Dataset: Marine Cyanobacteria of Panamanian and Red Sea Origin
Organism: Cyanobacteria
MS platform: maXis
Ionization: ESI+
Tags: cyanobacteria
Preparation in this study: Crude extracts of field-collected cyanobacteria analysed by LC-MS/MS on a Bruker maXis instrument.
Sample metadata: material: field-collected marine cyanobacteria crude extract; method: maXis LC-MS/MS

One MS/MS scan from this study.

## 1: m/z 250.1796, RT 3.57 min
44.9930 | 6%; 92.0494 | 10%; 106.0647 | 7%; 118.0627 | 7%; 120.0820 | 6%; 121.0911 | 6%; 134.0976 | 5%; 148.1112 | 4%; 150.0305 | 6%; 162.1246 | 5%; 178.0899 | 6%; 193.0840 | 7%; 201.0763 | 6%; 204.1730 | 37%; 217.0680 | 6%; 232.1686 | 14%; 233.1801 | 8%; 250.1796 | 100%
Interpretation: Ion formula C15H24NO2+; adduct and structure open. (p = 0.99).
Fragment ions: m/z 250.1796 precursor; m/z 232.1686 C15H22NO+ (H2O lost); m/z 204.1730 C14H22N+ (CH2O2 lost); m/z 148.1112 C10H14N+ (C5H10O2 lost); m/z 134.0976 C9H12N+ (C6H12O2 lost); m/z 120.0820 C8H10N+ (C7H14O2 lost); m/z 106.0647 C7H8N+ (C8H16O2 lost); m/z 92.0494 C6H6N+ (C9H18O2 lost)
